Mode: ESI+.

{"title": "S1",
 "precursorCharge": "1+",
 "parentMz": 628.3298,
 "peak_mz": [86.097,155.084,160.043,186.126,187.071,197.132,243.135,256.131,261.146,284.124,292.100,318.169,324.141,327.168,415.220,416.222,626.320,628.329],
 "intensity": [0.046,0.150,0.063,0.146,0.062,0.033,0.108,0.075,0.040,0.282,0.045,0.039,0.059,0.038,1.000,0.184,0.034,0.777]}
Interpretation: Likely formula C27H45N7O10 ([M+H]+, ion C27H46N7O10+). Eluted at 2.5 min.
Possible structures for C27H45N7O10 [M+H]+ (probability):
- CCC(C)C(NC(=O)C(CCC(=O)O)NC(=O)CNC(=O)C1CCCN1C(=O)C(NC(=O)C(N)CC(N)=O)C(C)C)C(=O)O (in silico) 8%
- CC(C)CC(NC(=O)C(CCC(=O)O)NC(=O)CNC(=O)C1CCCN1C(=O)C(NC(=O)C(N)CC(N)=O)C(C)C)C(=O)O (in silico) 3%
- not listed 89%
Annotated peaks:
- 86.097 C5H12N+
- 155.084 C12H11+
- 186.126 C13H16N+
- 628.329 C27H46N7O10+ precursor

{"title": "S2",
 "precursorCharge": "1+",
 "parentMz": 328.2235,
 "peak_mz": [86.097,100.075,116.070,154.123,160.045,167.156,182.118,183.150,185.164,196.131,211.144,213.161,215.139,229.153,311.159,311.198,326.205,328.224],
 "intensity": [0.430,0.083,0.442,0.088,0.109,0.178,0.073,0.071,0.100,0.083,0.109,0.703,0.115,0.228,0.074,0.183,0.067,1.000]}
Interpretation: Likely formula C16H29N3O4 ([M+H]+, ion C16H30N3O4+). Likely class: Carboxylic acids and derivatives. Eluted at 2.5 min.
Possible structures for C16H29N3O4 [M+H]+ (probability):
- Leu-Val-Pro, CC(C)CC(N)C(=O)NC(C(=O)N1CCCC1C(=O)O)C(C)C 6%
- Ile-Val-Pro, CCC(C)C(N)C(=O)NC(C(=O)N1CCCC1C(=O)O)C(C)C 4%
- Val-Leu-Pro, CC(C)CC(NC(=O)C(N)C(C)C)C(=O)N1CCCC1C(=O)O 3%
- not listed 87%
Annotated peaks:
- 86.097 C5H12N+
- 100.075 C5H10NO+
- 116.070 C5H10NO2+
- 154.123 C9H16NO+
- 182.118 C10H16NO2+
- 183.150 C10H19N2O+
- 185.164 C10H21N2O+
- 211.144 C11H19N2O2+
- 213.161 C11H21N2O2+
- 215.139 C10H19N2O3+
- 229.153 C11H21N2O3+ (loss of C5H9NO)
- 311.198 C16H27N2O4+ (loss of NH3)
- 328.224 C16H30N3O4+ precursor

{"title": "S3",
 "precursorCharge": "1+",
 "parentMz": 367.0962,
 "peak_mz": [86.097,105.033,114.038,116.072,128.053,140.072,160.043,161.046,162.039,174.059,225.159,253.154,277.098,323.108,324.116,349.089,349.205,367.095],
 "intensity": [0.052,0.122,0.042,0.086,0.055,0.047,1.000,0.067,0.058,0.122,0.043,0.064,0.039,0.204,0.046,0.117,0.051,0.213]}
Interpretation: Likely formula C16H18N2O6S ([M+H]+, ion C16H19N2O6S+). Eluted at 3.1 min.
Possible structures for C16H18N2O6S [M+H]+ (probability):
- CC1(C)SC(C(NC(=O)C(=O)c2ccccc2)C(=O)O)NC1C(=O)O (in silico) 15%
- CC1(C)SC(C(=O)C(NC(=O)c2ccccc2)C(=O)O)NC1C(=O)O (in silico) 6%
- not listed 79%
Annotated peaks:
- 86.097 C5H12N+
- 105.033 C7H5O+
- 114.038 C5H8NS+
- 116.072 C5H10NO2+
- 128.053 C6H10NS+
- 140.072 C7H10NO2+
- 160.043 C6H10NO2S+
- 162.039 C5H8NO5+
- 174.059 C7H12NO2S+
- 323.108 C15H19N2O4S+ (loss of CO2)
- 349.089 C16H17N2O5S+ (loss of H2O)
- 367.095 C16H19N2O6S+ precursor

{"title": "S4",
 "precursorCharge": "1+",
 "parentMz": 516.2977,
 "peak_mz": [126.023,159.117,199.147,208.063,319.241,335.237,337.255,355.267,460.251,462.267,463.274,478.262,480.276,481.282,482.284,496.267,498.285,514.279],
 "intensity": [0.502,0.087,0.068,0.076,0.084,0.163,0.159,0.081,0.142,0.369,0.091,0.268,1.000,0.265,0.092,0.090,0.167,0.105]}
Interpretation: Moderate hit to taurohyocholic acid, CC(CCC(=O)NCCS(=O)(=O)O)C1CCC2C3C(O)C(O)C4CC(O)CCC4(C)C3CCC12C; C26H45NO7S as [M+H]+. The formula is firmer than the structure. Could also be Taurocholic acid (CC(CCC(=O)NCCS(=O)(=O)O)C1CCC2C3C(O)CC4CC(O)CCC4(C)C3CC(O)C12C). (Lipids and lipid-like molecules > Steroids and steroid derivatives). Eluted at 4.2 min.
Annotated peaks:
- 126.023 C2H8NO3S+
- 159.117 C12H15+
- 199.147 C15H19+
- 208.063 C7H14NO4S+
- 319.241 C24H31+
- 355.267 C21H39O2S+
- 462.267 C26H40NO4S+ (loss of 3 H2O)
- 463.274 C23H43O7S+ (loss of C3H3N)
- 480.276 C26H42NO5S+ (loss of 2 H2O)

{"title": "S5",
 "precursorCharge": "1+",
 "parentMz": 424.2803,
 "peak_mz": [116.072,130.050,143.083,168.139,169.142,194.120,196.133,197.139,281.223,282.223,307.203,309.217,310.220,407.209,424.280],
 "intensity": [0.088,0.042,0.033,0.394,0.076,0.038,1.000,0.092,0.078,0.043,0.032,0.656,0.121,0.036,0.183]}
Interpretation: Likely formula C22H37N3O5 ([M+H]+, ion C22H38N3O5+). Eluted at 4.7 min.
Annotated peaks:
- 116.072 C5H10NO2+
- 130.050 C5H8NO3+
- 168.139 C10H18NO+
- 196.133 C11H18NO2+
- 281.223 C16H29N2O2+
- 282.223 C20H28N+
- 309.217 C17H29N2O3+
- 424.280 C22H38N3O5+ precursor

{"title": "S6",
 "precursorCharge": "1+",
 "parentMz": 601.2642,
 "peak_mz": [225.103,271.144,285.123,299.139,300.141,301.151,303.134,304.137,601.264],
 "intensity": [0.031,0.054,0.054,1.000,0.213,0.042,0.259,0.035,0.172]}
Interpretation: The ion is C33H37N4O7+. Likely class: Tetrapyrroles and derivatives. Eluted at 5.4 min.
Annotated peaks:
- 271.144 C16H19N2O2+
- 285.123 C16H17N2O3+
- 299.139 C17H19N2O3+
- 303.134 C16H19N2O4+
- 601.264 C33H37N4O7+ precursor

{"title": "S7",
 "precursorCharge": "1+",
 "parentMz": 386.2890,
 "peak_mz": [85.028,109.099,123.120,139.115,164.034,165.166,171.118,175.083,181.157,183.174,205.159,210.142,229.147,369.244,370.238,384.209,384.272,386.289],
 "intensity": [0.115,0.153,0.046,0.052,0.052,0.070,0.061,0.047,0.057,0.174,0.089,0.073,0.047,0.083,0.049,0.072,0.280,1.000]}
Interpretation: acylcarnitine; CAR 14:1;O; C21H39NO5; [M+H]+. Only the carbons, unsaturation and extra oxygens of the chain are known. Eluted at 5.7 min.
Annotated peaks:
- 85.028 C4H5O2+
- 109.099 C8H13+
- 171.118 C13H15+
- 181.157 C12H21O+
- 183.174 C12H23O+
- 205.159 C14H21O+
- 386.289 C21H40NO5+ precursor

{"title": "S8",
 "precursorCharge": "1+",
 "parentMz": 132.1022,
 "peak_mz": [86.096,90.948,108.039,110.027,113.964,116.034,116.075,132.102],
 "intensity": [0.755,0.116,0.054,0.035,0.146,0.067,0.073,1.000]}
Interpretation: Likely formula C6H13NO2 ([M+H]+, ion C6H14NO2+). Likely class: Carboxylic acids and derivatives. Eluted at 5.8 min.
Possible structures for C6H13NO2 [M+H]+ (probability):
- Leucine, CC(C)CC(N)C(=O)O 22%
- Isoleucine, CCC(C)C(N)C(=O)O 5%
- not listed 73%
Annotated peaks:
- 86.096 C5H12N+ (loss of CH2O2)
- 132.102 C6H14NO2+ precursor

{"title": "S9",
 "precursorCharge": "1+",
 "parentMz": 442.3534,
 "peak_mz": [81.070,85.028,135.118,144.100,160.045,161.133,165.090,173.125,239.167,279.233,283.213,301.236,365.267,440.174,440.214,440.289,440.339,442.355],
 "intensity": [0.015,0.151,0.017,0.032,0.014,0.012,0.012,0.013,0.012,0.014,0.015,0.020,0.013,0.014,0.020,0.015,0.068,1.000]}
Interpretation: Fragments are those of a acylcarnitine. Mass fits CAR 18:1;O, C25H47NO5, as [M+H]+. Eluted at 6.0 min.
Annotated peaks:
- 81.070 C6H9+
- 85.028 C4H5O2+
- 135.118 C10H15+
- 144.100 C7H14NO2+
- 161.133 C12H17+
- 165.090 C10H13O2+
- 279.233 C18H31O2+
- 301.236 C17H33O4+
- 365.267 C22H37O4+ (loss of C3H11NO)
- 442.355 C25H48NO5+ precursor

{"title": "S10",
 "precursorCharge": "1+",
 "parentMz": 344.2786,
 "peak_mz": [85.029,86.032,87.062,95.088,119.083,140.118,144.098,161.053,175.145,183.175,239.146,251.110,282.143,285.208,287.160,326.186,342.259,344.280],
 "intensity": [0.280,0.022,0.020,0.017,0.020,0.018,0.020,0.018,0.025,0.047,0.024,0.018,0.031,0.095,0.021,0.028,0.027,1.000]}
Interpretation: The ion is C19H38NO4+. Likely class: Fatty Acyls. Eluted at 6.1 min.
Annotated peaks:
- 85.029 C4H5O2+
- 183.175 C12H23O+
- 285.208 C16H29O4+ (loss of C3H9N)
- 344.280 C19H38NO4+ precursor

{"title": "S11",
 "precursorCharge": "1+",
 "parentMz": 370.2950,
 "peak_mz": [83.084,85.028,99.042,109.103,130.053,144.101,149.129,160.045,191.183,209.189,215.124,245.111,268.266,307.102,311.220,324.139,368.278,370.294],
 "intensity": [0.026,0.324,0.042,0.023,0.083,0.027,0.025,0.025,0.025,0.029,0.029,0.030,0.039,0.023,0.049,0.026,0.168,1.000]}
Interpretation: acylcarnitine; CAR 14:1; C21H39NO4; [M+H]+. Eluted at 6.4 min.
Annotated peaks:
- 83.084 C6H11+
- 85.028 C4H5O2+
- 144.101 C7H14NO2+
- 209.189 C14H25O+
- 268.266 C17H34NO+
- 311.220 C18H31O4+ (loss of C3H9N)
- 370.294 C21H40NO4+ precursor

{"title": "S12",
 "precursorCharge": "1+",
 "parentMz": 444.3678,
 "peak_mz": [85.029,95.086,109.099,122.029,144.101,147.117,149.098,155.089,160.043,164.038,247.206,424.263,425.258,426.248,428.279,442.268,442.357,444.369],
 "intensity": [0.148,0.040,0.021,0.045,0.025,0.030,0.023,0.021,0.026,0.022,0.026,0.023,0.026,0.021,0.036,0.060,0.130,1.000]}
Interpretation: CAR 18:0;O, C25H49NO5, [M+H]+; acylcarnitine by its class-specific fragments. Eluted at 6.4 min.
Annotated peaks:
- 85.029 C4H5O2+
- 95.086 C7H11+
- 144.101 C7H14NO2+
- 147.117 C11H15+
- 444.369 C25H50NO5+ precursor

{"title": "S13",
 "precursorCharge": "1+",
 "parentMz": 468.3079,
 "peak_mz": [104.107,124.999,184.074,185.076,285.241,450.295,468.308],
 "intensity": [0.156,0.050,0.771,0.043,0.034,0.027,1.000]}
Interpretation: Level 3: LPC 14:0 | C22H46NO7P | [M+H]+. Eluted at 6.6 min.
Annotated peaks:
- 104.107 C5H14NO+
- 124.999 C2H6O4P+
- 285.241 C17H33O3+
- 468.308 C22H47NO7P+ precursor

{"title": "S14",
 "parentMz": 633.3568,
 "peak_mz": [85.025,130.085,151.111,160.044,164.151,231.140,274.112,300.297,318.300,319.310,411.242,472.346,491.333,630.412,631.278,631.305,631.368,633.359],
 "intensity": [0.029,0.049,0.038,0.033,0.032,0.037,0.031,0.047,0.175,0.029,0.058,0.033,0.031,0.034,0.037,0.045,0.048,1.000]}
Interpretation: Not annotated. Eluted at 6.6 min.

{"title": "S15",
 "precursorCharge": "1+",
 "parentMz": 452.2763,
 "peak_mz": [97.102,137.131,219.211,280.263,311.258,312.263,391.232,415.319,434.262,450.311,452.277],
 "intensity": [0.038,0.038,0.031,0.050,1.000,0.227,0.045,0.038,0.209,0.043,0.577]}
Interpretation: [M+H]+ of LPE 16:1, C21H42NO7P (rule-based lipid annotation). Eluted at 6.8 min.
Annotated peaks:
- 280.263 C18H34NO+
- 311.258 C19H35O3+
- 434.262 C21H41NO6P+ (loss of H2O)
- 452.277 C21H43NO7P+ precursor

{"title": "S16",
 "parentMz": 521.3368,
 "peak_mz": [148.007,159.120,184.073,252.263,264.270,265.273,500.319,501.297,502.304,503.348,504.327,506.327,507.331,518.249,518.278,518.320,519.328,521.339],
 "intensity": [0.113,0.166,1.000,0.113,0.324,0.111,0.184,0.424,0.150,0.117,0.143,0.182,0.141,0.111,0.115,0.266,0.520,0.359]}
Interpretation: Unknown. Eluted at 7.0 min.

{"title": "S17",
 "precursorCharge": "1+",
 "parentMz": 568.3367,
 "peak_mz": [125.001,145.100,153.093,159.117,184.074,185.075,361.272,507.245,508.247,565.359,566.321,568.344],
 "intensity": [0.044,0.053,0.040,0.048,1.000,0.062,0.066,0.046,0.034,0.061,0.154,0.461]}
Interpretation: The ion is C30H51NO7P+. Likely class: Glycerophospholipids. Eluted at 7.1 min.
Annotated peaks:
- 125.001 C2H6O4P+
- 145.100 C11H13+
- 159.117 C12H15+
- 361.272 C23H37O3+
- 568.344 C30H51NO7P+ precursor

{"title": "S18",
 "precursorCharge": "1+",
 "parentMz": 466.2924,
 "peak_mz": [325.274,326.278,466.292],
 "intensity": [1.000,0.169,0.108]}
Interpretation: Fragments are those of a lysophosphatidylethanolamine. Mass fits LPE 17:1, C22H44NO7P, as [M+H]+. Eluted at 7.1 min.
Annotated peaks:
- 325.274 C20H37O3+
- 466.292 C22H45NO7P+ precursor

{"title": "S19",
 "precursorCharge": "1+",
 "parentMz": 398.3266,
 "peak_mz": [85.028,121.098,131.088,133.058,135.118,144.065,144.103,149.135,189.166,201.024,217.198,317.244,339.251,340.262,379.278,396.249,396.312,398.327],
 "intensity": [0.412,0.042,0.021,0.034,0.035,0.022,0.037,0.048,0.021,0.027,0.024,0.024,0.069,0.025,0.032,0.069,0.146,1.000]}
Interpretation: CAR 16:1, C23H43NO4, [M+H]+; acylcarnitine by its class-specific fragments. Eluted at 7.3 min.
Annotated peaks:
- 85.028 C4H5O2+
- 135.118 C10H15+
- 144.065 C6H10NO3+
- 144.103 C7H14NO2+
- 317.244 C21H33O2+ (loss of C2H11NO2)
- 339.251 C20H35O4+ (loss of C3H9N)
- 398.327 C23H44NO4+ precursor

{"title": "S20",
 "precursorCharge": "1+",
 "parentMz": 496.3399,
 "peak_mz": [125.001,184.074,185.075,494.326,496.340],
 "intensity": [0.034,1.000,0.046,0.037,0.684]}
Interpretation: The ion is C24H51NO7P+. Likely class: Glycerophospholipids. Eluted at 7.3 min.

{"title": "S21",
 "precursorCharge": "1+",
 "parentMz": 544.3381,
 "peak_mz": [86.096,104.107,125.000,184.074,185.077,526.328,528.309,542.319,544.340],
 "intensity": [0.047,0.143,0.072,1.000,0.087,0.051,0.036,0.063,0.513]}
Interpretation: LPC 20:4, C28H50NO7P, [M+H]+; lysophosphatidylcholine by its class-specific fragments. Eluted at 7.4 min.
Annotated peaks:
- 86.096 C5H12N+
- 104.107 C5H14NO+
- 125.000 C2H6O4P+
- 526.328 C28H49NO6P+ (loss of H2O)
- 544.340 C28H51NO7P+ precursor

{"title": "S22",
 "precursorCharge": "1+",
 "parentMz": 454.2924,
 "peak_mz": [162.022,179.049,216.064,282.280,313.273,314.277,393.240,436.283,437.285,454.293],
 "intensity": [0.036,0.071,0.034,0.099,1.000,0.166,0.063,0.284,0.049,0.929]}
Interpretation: Level 3: LPE 16:0 | C21H44NO7P | [M+H]+. Eluted at 7.4 min.
Annotated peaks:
- 282.280 C18H36NO+
- 313.273 C19H37O3+
- 393.240 C19H38O6P+ (loss of C2H7NO)
- 436.283 C21H43NO6P+ (loss of H2O)
- 454.293 C21H45NO7P+ precursor

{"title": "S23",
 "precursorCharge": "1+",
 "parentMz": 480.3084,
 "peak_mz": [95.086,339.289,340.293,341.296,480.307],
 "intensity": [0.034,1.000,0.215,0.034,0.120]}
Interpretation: LPE 18:1, C23H46NO7P, [M+H]+; lysophosphatidylethanolamine by its class-specific fragments. Double-bond position and branching are not determined. Eluted at 7.5 min.
Annotated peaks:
- 339.289 C21H39O3+
- 480.307 C23H47NO7P+ precursor

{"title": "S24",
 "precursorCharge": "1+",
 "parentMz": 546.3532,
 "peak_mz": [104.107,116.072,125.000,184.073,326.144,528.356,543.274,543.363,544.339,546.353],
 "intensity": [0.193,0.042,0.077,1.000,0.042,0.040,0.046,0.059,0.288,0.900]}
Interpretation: Lipid: LPC 20:3 (C28H52NO7P, [M+H]+). Double-bond position and branching are not determined. Eluted at 7.5 min.
Annotated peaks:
- 104.107 C5H14NO+
- 116.072 C5H10NO2+
- 125.000 C2H6O4P+
- 184.073 C5H15NO4P+
- 546.353 C28H53NO7P+ precursor

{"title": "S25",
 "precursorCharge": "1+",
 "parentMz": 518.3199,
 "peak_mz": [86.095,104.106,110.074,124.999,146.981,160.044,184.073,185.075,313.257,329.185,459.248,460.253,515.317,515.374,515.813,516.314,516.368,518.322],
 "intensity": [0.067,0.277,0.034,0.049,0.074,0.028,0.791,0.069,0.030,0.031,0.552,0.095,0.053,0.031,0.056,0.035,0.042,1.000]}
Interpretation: The ion is C24H50NNaO7P+. Likely class: Glycerophospholipids. Eluted at 7.5 min.
Annotated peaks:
- 86.095 C5H12N+
- 104.106 C5H14NO+
- 146.981 C2H5NaO4P+
- 459.248 C21H41NaO7P+ (loss of C3H9N)
- 518.322 C24H50NNaO7P+ precursor

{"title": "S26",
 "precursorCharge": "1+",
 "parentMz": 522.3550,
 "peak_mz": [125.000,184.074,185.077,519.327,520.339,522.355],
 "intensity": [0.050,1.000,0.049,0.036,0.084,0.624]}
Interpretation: Lipid: LPC 18:1 (C26H52NO7P, [M+H]+). Eluted at 7.6 min.
Annotated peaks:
- 125.000 C2H6O4P+
- 522.355 C26H53NO7P+ precursor

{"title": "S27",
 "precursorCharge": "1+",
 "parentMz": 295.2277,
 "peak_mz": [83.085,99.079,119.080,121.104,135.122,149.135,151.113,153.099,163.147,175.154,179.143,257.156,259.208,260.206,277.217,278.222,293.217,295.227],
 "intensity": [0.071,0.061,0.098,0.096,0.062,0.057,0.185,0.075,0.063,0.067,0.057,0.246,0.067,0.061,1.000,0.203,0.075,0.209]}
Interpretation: The ion is C18H31O3+. Eluted at 7.8 min.
Annotated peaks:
- 83.085 C6H11+
- 99.079 C6H11O+
- 151.113 C10H15O+
- 163.147 C12H19+
- 179.143 C12H19O+
- 259.208 C18H27O+ (loss of 2 H2O)
- 277.217 C18H29O2+ (loss of H2O)
- 295.227 C18H31O3+ precursor

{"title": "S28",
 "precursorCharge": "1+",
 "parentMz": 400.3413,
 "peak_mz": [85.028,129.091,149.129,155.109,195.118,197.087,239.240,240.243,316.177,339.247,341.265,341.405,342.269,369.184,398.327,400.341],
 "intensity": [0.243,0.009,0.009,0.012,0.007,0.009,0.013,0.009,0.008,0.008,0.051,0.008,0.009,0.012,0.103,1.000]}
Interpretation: The ion is C23H46NO4+. Likely class: Fatty Acyls. Eluted at 7.9 min.
Annotated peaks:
- 85.028 C4H5O2+
- 341.265 C20H37O4+ (loss of C3H9N)
- 400.341 C23H46NO4+ precursor

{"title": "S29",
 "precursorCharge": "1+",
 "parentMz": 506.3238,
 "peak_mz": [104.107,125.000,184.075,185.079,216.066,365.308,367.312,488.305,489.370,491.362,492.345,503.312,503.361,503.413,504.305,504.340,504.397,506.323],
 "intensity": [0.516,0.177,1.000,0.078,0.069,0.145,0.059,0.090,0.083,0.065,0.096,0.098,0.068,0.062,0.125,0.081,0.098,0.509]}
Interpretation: The ion is C25H49NO7P+. Likely class: Glycerophospholipids. Eluted at 7.9 min.
Annotated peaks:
- 104.107 C5H14NO+
- 125.000 C2H6O4P+
- 216.066 C12H10NO3+
- 365.308 C23H41O3+
- 506.323 C25H49NO7P+ precursor

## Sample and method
Source: Mus musculus
Mass spectrometer: maXis
Study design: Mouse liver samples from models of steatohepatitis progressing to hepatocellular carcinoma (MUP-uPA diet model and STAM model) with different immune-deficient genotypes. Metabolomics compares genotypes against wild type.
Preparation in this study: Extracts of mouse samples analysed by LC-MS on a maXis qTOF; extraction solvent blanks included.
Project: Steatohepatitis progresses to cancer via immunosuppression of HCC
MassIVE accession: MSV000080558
